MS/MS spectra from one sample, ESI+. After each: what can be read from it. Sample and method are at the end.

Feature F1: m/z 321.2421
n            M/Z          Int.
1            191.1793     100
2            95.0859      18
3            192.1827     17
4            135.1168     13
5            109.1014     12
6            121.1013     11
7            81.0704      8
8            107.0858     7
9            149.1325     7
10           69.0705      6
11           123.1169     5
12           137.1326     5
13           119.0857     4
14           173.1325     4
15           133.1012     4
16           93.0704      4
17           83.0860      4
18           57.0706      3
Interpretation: Ion C20H33O3+, likely [M+H]+ of C20H32O3; structure open. RT = 10.0 min.
Peaks:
- m/z 69.0705 C5H9+
- m/z 81.0704 C6H9+
- m/z 95.0859 C7H11+
- m/z 107.0858 C8H11+
- m/z 109.1014 C8H13+
- m/z 119.0857 C9H11+
- m/z 137.1326 C10H17+
- m/z 149.1325 C11H17+
- m/z 191.1793 C14H23+

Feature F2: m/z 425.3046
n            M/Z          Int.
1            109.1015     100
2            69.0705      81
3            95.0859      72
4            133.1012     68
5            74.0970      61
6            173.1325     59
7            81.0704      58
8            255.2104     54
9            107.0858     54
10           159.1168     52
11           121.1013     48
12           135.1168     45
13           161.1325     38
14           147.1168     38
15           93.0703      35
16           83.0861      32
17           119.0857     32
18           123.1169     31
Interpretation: Composition C28H41O3+; not identified further. RT = 10.0 min.
Peaks:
- m/z 69.0705 C5H9+
- m/z 81.0704 C6H9+
- m/z 83.0861 C6H11+
- m/z 93.0703 C7H9+
- m/z 95.0859 C7H11+
- m/z 107.0858 C8H11+
- m/z 109.1015 C8H13+
- m/z 119.0857 C9H11+
- m/z 161.1325 C12H17+
- m/z 255.2104 C19H27+

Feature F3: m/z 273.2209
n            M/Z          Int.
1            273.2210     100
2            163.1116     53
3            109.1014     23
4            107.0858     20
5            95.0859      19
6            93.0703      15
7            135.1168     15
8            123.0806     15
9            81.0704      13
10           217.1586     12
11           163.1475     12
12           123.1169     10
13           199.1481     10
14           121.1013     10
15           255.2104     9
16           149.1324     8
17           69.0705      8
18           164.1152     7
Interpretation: Composition C19H29O+; not identified further. RT = 10.0 min.
Peaks:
- m/z 69.0705 C5H9+
- m/z 81.0704 C6H9+
- m/z 93.0703 C7H9+
- m/z 95.0859 C7H11+
- m/z 107.0858 C8H11+
- m/z 109.1014 C8H13+
- m/z 123.0806 C8H11O+
- m/z 149.1324 C11H17+
- m/z 163.1116 C11H15O+
- m/z 163.1475 C12H19+
- m/z 199.1481 C15H19+ (loss of C4H10O)
- m/z 217.1586 C15H21O+ (loss of C4H8)
- m/z 255.2104 C19H27+ (loss of H2O)
- m/z 273.2210 precursor

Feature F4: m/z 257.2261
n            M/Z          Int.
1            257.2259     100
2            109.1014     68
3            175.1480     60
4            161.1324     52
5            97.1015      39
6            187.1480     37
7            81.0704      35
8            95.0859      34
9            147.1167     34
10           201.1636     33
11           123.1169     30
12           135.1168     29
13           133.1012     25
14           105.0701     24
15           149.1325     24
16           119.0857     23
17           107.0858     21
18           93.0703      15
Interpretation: Composition C19H29+; not identified further. RT = 10.0 min.
Peaks:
- m/z 81.0704 C6H9+
- m/z 93.0703 C7H9+
- m/z 95.0859 C7H11+
- m/z 97.1015 C7H13+
- m/z 105.0701 C8H9+
- m/z 107.0858 C8H11+
- m/z 109.1014 C8H13+
- m/z 119.0857 C9H11+
- m/z 149.1325 C11H17+
- m/z 161.1324 C12H17+ (loss of C7H12)
- m/z 175.1480 C13H19+ (loss of C6H10)
- m/z 187.1480 C14H19+ (loss of C5H10)
- m/z 201.1636 C15H21+ (loss of C4H8)
- m/z 257.2259 precursor

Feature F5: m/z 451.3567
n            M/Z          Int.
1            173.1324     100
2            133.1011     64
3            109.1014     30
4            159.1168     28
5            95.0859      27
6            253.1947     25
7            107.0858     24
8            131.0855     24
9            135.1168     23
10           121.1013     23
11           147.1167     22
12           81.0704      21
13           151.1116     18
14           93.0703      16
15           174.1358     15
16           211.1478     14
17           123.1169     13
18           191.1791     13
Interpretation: Composition C31H47O2+; not identified further. Likely class: Prenol lipids. RT = 10.0 min.
Peaks:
- m/z 81.0704 C6H9+
- m/z 93.0703 C7H9+
- m/z 95.0859 C7H11+
- m/z 107.0858 C8H11+
- m/z 109.1014 C8H13+
- m/z 151.1116 C10H15O+
- m/z 191.1791 C14H23+
- m/z 211.1478 C16H19+
- m/z 253.1947 C19H25+

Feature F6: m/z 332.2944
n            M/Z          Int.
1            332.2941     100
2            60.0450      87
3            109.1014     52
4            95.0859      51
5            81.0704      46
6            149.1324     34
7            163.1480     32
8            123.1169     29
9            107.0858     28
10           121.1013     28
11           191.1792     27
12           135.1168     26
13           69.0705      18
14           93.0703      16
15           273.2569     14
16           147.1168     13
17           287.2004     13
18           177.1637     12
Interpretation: Composition C22H38NO+; not identified further. RT = 10.0 min.
Peaks:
- m/z 60.0450 C2H6NO+
- m/z 69.0705 C5H9+
- m/z 81.0704 C6H9+
- m/z 93.0703 C7H9+
- m/z 95.0859 C7H11+
- m/z 107.0858 C8H11+
- m/z 109.1014 C8H13+
- m/z 149.1324 C11H17+
- m/z 163.1480 C12H19+
- m/z 177.1637 C13H21+
- m/z 191.1792 C14H23+
- m/z 332.2941 precursor

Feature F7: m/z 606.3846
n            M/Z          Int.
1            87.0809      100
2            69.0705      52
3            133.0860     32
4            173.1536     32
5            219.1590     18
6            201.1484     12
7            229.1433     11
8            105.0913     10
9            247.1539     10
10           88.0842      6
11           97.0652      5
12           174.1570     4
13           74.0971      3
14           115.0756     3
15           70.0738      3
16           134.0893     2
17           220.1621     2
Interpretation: Ion C30H56NO11+, likely [M+NH4]+ of C30H52O11; structure open. Likely class: Peptidomimetics. RT = 10.0 min.
Candidates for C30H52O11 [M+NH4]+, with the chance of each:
- 0.12 CCC(C)C(O)C(=O)OC(C(=O)OC(C(=O)OC(C(=O)OC(C(=O)O)C(C)CC)C(C)CC)C(C)CC)C(C)CC (in silico)
- 0.88 something else
Peaks:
- m/z 69.0705 C5H9+
- m/z 87.0809 C5H11O+
- m/z 97.0652 C6H9O+
- m/z 105.0913 C5H13O2+
- m/z 173.1536 C10H21O2+
- m/z 201.1484 C11H21O3+
- m/z 219.1590 C11H23O4+
- m/z 229.1433 C12H21O4+
- m/z 247.1539 C12H23O5+

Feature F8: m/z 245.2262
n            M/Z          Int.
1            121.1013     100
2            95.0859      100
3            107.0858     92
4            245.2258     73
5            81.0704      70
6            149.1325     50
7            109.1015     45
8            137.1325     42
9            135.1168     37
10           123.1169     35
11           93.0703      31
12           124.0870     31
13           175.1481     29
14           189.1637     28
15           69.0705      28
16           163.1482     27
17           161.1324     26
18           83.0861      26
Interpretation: Composition C18H29+; not identified further. RT = 10.0 min.
Peaks:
- m/z 69.0705 C5H9+
- m/z 81.0704 C6H9+
- m/z 83.0861 C6H11+
- m/z 93.0703 C7H9+
- m/z 95.0859 C7H11+
- m/z 107.0858 C8H11+
- m/z 109.1015 C8H13+
- m/z 137.1325 C10H17+
- m/z 149.1325 C11H17+ (loss of C7H12)
- m/z 161.1324 C12H17+ (loss of C6H12)
- m/z 163.1482 C12H19+ (loss of C6H10)
- m/z 175.1481 C13H19+ (loss of C5H10)
- m/z 189.1637 C14H21+ (loss of C4H8)
- m/z 245.2258 precursor

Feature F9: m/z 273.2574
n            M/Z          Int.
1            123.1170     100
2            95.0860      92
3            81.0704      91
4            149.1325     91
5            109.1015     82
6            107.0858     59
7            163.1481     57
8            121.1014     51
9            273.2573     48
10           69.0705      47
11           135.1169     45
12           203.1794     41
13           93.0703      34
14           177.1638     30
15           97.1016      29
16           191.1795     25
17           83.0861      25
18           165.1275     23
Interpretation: Composition C20H33+; not identified further. RT = 10.0 min.
Peaks:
- m/z 69.0705 C5H9+
- m/z 81.0704 C6H9+
- m/z 83.0861 C6H11+
- m/z 93.0703 C7H9+
- m/z 95.0860 C7H11+
- m/z 97.1016 C7H13+
- m/z 107.0858 C8H11+
- m/z 109.1015 C8H13+
- m/z 149.1325 C11H17+
- m/z 163.1481 C12H19+
- m/z 177.1638 C13H21+ (loss of C7H12)
- m/z 191.1795 C14H23+ (loss of C6H10)
- m/z 203.1794 C15H23+ (loss of C5H10)
- m/z 273.2573 precursor

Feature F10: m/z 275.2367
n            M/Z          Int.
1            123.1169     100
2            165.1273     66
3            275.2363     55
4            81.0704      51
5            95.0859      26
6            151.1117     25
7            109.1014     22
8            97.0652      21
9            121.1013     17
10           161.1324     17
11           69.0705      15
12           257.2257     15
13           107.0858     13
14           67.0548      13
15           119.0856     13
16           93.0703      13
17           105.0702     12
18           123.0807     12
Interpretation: Composition C19H31O+; not identified further. RT = 10.0 min.
Candidates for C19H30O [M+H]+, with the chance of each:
- 0.26 Androstenol, CC12C=CCC1C1CCC3CC(O)CCC3(C)C1CC2
- 0.74 something else
Peaks:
- m/z 67.0548 C5H7+
- m/z 69.0705 C5H9+
- m/z 81.0704 C6H9+
- m/z 93.0703 C7H9+
- m/z 95.0859 C7H11+
- m/z 97.0652 C6H9O+
- m/z 105.0702 C8H9+
- m/z 107.0858 C8H11+
- m/z 109.1014 C8H13+
- m/z 119.0856 C9H11+
- m/z 123.0807 C8H11O+
- m/z 151.1117 C10H15O+
- m/z 161.1324 C12H17+
- m/z 165.1273 C11H17O+
- m/z 275.2363 precursor

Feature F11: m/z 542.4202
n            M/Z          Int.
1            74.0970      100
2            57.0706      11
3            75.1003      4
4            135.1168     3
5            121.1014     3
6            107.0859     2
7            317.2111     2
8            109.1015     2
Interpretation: Composition C34H56NO4+; not identified further. RT = 10.1 min.
Peaks:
- m/z 57.0706 C4H9+

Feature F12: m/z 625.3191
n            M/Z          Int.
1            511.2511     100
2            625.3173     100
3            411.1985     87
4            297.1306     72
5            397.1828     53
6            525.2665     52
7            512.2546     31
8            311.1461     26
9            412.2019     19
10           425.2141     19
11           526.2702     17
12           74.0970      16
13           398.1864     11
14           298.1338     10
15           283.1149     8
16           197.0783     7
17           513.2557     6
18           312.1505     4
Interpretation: Ion C30H50NaO12+, likely [M+Na]+ of C30H50O12; structure open. This ion alone may not settle the call. RT = 10.1 min.
Peaks:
- m/z 197.0783 C8H14NaO4+
- m/z 283.1149 C12H20NaO6+
- m/z 297.1306 C13H22NaO6+
- m/z 311.1461 C14H24NaO6+
- m/z 397.1828 C18H30NaO8+
- m/z 411.1985 C19H32NaO8+
- m/z 425.2141 C20H34NaO8+
- m/z 511.2511 C24H40NaO10+
- m/z 525.2665 C25H42NaO10+
- m/z 625.3173 precursor

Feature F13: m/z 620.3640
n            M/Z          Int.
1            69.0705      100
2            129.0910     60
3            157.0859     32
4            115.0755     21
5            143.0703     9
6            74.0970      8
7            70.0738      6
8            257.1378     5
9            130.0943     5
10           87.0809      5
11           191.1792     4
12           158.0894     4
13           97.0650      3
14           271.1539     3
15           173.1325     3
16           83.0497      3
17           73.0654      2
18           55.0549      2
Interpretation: Ion C30H54NO12+, likely [M+NH4]+ of C30H50O12; structure open. RT = 10.1 min.
Candidates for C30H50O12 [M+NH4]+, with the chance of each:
- 0.12 CCC(C)C(OC(=O)C(OC(C)=O)C(C)C)C(=O)OC(C(=O)OC(C(=O)OC(C(=O)O)C(C)C)C(C)CC)C(C)CC (in silico)
- 0.88 something else
Peaks:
- m/z 69.0705 C5H9+
- m/z 87.0809 C5H11O+
- m/z 115.0755 C6H11O2+
- m/z 129.0910 C7H13O2+
- m/z 143.0703 C7H11O3+
- m/z 157.0859 C8H13O3+

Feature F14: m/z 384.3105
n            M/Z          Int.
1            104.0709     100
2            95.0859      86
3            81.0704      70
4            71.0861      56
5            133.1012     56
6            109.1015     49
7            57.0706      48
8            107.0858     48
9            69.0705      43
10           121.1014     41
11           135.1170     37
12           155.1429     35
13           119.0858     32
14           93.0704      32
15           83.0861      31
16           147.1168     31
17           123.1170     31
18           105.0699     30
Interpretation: Composition C22H42NO4+; not identified further. RT = 10.1 min.
Peaks:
- m/z 57.0706 C4H9+
- m/z 69.0705 C5H9+
- m/z 71.0861 C5H11+
- m/z 81.0704 C6H9+
- m/z 83.0861 C6H11+
- m/z 93.0704 C7H9+
- m/z 95.0859 C7H11+
- m/z 105.0699 C8H9+
- m/z 107.0858 C8H11+
- m/z 109.1015 C8H13+
- m/z 119.0858 C9H11+
- m/z 155.1429 C10H19O+

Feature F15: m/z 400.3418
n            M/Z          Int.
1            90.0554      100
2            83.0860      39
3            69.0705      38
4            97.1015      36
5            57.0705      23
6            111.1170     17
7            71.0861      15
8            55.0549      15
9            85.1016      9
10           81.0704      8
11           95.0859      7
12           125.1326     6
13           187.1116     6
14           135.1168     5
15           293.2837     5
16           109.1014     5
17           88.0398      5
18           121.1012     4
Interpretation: Composition C23H46NO4+; not identified further. Likely class: Carboxylic acids and derivatives. RT = 10.1 min.
Peaks:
- m/z 55.0549 C4H7+
- m/z 57.0705 C4H9+
- m/z 69.0705 C5H9+
- m/z 71.0861 C5H11+
- m/z 81.0704 C6H9+
- m/z 83.0860 C6H11+
- m/z 85.1016 C6H13+
- m/z 88.0398 C3H6NO2+
- m/z 90.0554 C3H8NO2+
- m/z 95.0859 C7H11+
- m/z 97.1015 C7H13+
- m/z 109.1014 C8H13+
- m/z 111.1170 C8H15+
- m/z 125.1326 C9H17+
- m/z 187.1116 C13H15O+
- m/z 293.2837 C20H37O+

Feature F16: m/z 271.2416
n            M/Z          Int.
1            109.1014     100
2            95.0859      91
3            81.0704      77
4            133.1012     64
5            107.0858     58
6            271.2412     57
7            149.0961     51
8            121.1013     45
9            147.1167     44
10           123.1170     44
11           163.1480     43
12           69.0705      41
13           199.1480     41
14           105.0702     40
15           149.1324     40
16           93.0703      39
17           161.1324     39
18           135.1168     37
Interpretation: Composition C20H31+; not identified further. RT = 10.1 min.
Peaks:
- m/z 69.0705 C5H9+
- m/z 81.0704 C6H9+
- m/z 93.0703 C7H9+
- m/z 95.0859 C7H11+
- m/z 105.0702 C8H9+
- m/z 107.0858 C8H11+
- m/z 109.1014 C8H13+
- m/z 149.1324 C11H17+
- m/z 161.1324 C12H17+
- m/z 163.1480 C12H19+
- m/z 199.1480 C15H19+ (loss of C5H12)
- m/z 271.2412 precursor

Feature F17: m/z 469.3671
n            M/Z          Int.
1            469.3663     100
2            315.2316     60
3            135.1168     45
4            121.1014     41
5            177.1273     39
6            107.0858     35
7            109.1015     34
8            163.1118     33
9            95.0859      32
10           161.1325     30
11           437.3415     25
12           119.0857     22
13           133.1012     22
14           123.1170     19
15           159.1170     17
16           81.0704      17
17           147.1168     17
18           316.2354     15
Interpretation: Composition C31H49O3+; not identified further. Likely class: Prenol lipids. RT = 10.1 min.
Peaks:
- m/z 81.0704 C6H9+
- m/z 95.0859 C7H11+
- m/z 107.0858 C8H11+
- m/z 109.1015 C8H13+
- m/z 119.0857 C9H11+
- m/z 161.1325 C12H17+
- m/z 163.1118 C11H15O+
- m/z 177.1273 C12H17O+
- m/z 315.2316 C21H31O2+
- m/z 437.3415 C30H45O2+ (loss of CH4O)
- m/z 469.3663 precursor

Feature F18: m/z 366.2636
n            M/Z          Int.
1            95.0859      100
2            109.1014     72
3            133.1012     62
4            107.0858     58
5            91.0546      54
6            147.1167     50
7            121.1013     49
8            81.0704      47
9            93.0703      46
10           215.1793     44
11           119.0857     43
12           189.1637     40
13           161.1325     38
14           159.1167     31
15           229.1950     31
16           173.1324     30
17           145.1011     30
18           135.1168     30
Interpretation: Composition C21H36NO4+; not identified further. RT = 10.1 min.
Peaks:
- m/z 81.0704 C6H9+
- m/z 91.0546 C7H7+
- m/z 93.0703 C7H9+
- m/z 95.0859 C7H11+
- m/z 107.0858 C8H11+
- m/z 109.1014 C8H13+
- m/z 119.0857 C9H11+
- m/z 161.1325 C12H17+
- m/z 189.1637 C14H21+
- m/z 215.1793 C16H23+
- m/z 229.1950 C17H25+

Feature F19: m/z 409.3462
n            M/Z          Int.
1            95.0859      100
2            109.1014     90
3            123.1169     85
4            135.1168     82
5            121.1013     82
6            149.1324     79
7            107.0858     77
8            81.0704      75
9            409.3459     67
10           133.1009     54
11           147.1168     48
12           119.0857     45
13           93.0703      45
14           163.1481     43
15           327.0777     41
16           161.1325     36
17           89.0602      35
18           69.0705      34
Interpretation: Composition C29H45O+; not identified further. RT = 10.1 min.
Peaks:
- m/z 69.0705 C5H9+
- m/z 81.0704 C6H9+
- m/z 93.0703 C7H9+
- m/z 95.0859 C7H11+
- m/z 107.0858 C8H11+
- m/z 109.1014 C8H13+
- m/z 119.0857 C9H11+
- m/z 149.1324 C11H17+
- m/z 161.1325 C12H17+
- m/z 163.1481 C12H19+
- m/z 409.3459 precursor

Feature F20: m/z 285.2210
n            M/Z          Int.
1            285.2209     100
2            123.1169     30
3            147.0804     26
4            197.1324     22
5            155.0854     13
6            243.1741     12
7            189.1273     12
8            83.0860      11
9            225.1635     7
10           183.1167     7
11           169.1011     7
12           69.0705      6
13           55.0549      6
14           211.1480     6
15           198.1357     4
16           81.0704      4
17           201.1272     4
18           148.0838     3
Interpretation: Composition C20H29O+; not identified further. Likely class: Prenol lipids. RT = 10.1 min.
Peaks:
- m/z 55.0549 C4H7+
- m/z 69.0705 C5H9+
- m/z 81.0704 C6H9+
- m/z 83.0860 C6H11+
- m/z 147.0804 C10H11O+
- m/z 155.0854 C12H11+
- m/z 169.1011 C13H13+
- m/z 183.1167 C14H15+
- m/z 189.1273 C13H17O+ (loss of C7H12)
- m/z 197.1324 C15H17+ (loss of C5H12O)
- m/z 201.1272 C14H17O+ (loss of C6H12)
- m/z 211.1480 C16H19+ (loss of C4H10O)
- m/z 225.1635 C17H21+ (loss of C3H8O)
- m/z 243.1741 C17H23O+ (loss of C3H6)
- m/z 285.2209 precursor

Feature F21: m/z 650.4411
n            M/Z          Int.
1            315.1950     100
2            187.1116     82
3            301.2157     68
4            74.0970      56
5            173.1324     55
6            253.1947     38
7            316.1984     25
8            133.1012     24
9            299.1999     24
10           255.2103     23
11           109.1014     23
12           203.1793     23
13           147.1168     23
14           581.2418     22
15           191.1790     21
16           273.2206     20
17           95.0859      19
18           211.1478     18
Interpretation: Composition C40H60NO6+; not identified further. RT = 10.2 min.
Peaks:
- m/z 95.0859 C7H11+
- m/z 109.1014 C8H13+
- m/z 187.1116 C13H15O+
- m/z 191.1790 C14H23+
- m/z 203.1793 C15H23+
- m/z 211.1478 C16H19+
- m/z 253.1947 C19H25+
- m/z 255.2103 C19H27+
- m/z 301.2157 C20H29O2+
- m/z 315.1950 C20H27O3+

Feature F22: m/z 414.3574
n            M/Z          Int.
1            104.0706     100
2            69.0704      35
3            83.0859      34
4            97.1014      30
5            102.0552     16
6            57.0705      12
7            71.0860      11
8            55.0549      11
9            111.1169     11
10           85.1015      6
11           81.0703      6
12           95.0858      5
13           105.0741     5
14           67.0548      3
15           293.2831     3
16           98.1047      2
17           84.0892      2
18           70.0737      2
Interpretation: Composition C24H48NO4+; not identified further. Likely class: Carboxylic acids and derivatives. RT = 10.2 min.
Peaks:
- m/z 55.0549 C4H7+
- m/z 57.0705 C4H9+
- m/z 69.0704 C5H9+
- m/z 71.0860 C5H11+
- m/z 81.0703 C6H9+
- m/z 83.0859 C6H11+
- m/z 85.1015 C6H13+
- m/z 95.0858 C7H11+
- m/z 97.1014 C7H13+
- m/z 102.0552 C4H8NO2+
- m/z 104.0706 C4H10NO2+
- m/z 111.1169 C8H15+

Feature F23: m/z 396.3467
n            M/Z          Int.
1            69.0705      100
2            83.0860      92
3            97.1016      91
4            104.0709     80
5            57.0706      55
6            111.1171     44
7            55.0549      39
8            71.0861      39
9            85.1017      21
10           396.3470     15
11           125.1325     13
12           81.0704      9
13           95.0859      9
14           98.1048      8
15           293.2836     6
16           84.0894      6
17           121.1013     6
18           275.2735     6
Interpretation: Composition C24H46NO3+; not identified further. RT = 10.2 min.
Peaks:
- m/z 55.0549 C4H7+
- m/z 57.0706 C4H9+
- m/z 69.0705 C5H9+
- m/z 71.0861 C5H11+
- m/z 81.0704 C6H9+
- m/z 83.0860 C6H11+
- m/z 85.1017 C6H13+
- m/z 95.0859 C7H11+
- m/z 97.1016 C7H13+
- m/z 104.0709 C4H10NO2+
- m/z 111.1171 C8H15+
- m/z 125.1325 C9H17+
- m/z 275.2735 C20H35+
- m/z 293.2836 C20H37O+
- m/z 396.3470 precursor

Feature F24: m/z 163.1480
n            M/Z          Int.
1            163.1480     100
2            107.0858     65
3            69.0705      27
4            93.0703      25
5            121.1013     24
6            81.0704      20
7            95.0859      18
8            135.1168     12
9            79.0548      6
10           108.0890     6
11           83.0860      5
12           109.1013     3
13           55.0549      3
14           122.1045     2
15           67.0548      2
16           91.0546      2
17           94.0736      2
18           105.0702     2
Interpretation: Composition C12H19+; not identified further. RT = 10.2 min.
Peaks:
- m/z 55.0549 C4H7+
- m/z 69.0705 C5H9+ (loss of C7H10)
- m/z 79.0548 C6H7+ (loss of C6H12)
- m/z 81.0704 C6H9+ (loss of C6H10)
- m/z 83.0860 C6H11+ (loss of C6H8)
- m/z 93.0703 C7H9+ (loss of C5H10)
- m/z 95.0859 C7H11+ (loss of C5H8)
- m/z 107.0858 C8H11+ (loss of C4H8)
- m/z 109.1013 C8H13+ (loss of C4H6)
- m/z 163.1480 precursor

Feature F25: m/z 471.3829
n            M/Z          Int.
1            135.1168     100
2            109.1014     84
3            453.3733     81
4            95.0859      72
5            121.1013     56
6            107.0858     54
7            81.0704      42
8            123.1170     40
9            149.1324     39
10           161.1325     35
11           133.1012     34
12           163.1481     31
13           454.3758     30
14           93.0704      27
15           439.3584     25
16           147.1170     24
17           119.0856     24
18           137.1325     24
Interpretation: Composition C31H51O3+; not identified further. RT = 10.2 min.
Peaks:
- m/z 81.0704 C6H9+
- m/z 93.0704 C7H9+
- m/z 95.0859 C7H11+
- m/z 107.0858 C8H11+
- m/z 109.1014 C8H13+
- m/z 119.0856 C9H11+
- m/z 137.1325 C10H17+
- m/z 149.1324 C11H17+
- m/z 161.1325 C12H17+
- m/z 163.1481 C12H19+
- m/z 439.3584 C30H47O2+ (loss of CH4O)
- m/z 453.3733 C31H49O2+ (loss of H2O)

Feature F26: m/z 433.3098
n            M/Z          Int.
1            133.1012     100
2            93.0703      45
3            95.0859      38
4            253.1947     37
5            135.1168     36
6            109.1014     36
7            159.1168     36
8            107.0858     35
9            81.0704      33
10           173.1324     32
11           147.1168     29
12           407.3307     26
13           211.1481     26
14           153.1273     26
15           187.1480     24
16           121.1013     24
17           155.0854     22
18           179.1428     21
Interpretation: Composition C30H41O2+; not identified further. RT = 10.2 min.
Peaks:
- m/z 81.0704 C6H9+
- m/z 93.0703 C7H9+
- m/z 95.0859 C7H11+
- m/z 107.0858 C8H11+
- m/z 109.1014 C8H13+
- m/z 153.1273 C10H17O+
- m/z 155.0854 C12H11+
- m/z 179.1428 C12H19O+
- m/z 187.1480 C14H19+
- m/z 211.1481 C16H19+
- m/z 253.1947 C19H25+

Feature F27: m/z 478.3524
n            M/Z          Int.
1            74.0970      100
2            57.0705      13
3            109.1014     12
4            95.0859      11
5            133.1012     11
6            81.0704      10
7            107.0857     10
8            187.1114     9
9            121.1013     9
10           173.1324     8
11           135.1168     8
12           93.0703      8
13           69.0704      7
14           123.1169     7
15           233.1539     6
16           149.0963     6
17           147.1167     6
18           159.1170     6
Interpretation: Composition C28H48NO5+; not identified further. RT = 10.2 min.
Peaks:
- m/z 57.0705 C4H9+
- m/z 69.0704 C5H9+
- m/z 81.0704 C6H9+
- m/z 93.0703 C7H9+
- m/z 95.0859 C7H11+
- m/z 107.0857 C8H11+
- m/z 109.1014 C8H13+
- m/z 149.0963 C10H13O+
- m/z 187.1114 C13H15O+
- m/z 233.1539 C15H21O2+

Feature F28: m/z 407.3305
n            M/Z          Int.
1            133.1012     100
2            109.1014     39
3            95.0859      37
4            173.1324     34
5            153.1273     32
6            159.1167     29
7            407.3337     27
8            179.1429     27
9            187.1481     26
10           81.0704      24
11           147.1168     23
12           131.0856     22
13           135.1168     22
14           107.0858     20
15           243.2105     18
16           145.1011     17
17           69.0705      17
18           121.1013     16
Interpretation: Best ion formula, uncertain: C29H43O+. RT = 10.3 min.
Peaks:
- m/z 69.0705 C5H9+
- m/z 81.0704 C6H9+
- m/z 95.0859 C7H11+
- m/z 107.0858 C8H11+
- m/z 109.1014 C8H13+
- m/z 153.1273 C10H17O+
- m/z 179.1429 C12H19O+
- m/z 187.1481 C14H19+
- m/z 243.2105 C18H27+
- m/z 407.3337 precursor

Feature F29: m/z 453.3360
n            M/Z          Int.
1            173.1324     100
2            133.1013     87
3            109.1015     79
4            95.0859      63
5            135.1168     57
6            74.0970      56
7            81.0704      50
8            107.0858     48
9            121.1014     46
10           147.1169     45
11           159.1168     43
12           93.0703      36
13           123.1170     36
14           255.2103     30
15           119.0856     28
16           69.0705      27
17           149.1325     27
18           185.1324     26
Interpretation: Composition C30H45O3+; not identified further. RT = 10.3 min.
Peaks:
- m/z 69.0705 C5H9+
- m/z 81.0704 C6H9+
- m/z 93.0703 C7H9+
- m/z 95.0859 C7H11+
- m/z 107.0858 C8H11+
- m/z 109.1015 C8H13+
- m/z 119.0856 C9H11+
- m/z 149.1325 C11H17+
- m/z 185.1324 C14H17+
- m/z 255.2103 C19H27+

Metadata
Source given for the study: environmental samples
Acquired on: Q Exactive HF
Preparation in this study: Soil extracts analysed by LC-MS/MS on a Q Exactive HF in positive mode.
Material: forest soil
Setting: forest
Method: positive mode LC-MS/MS, Q Exactive HF
Data set: Tuebingen Forest Soil Meta-Metabolome
Repository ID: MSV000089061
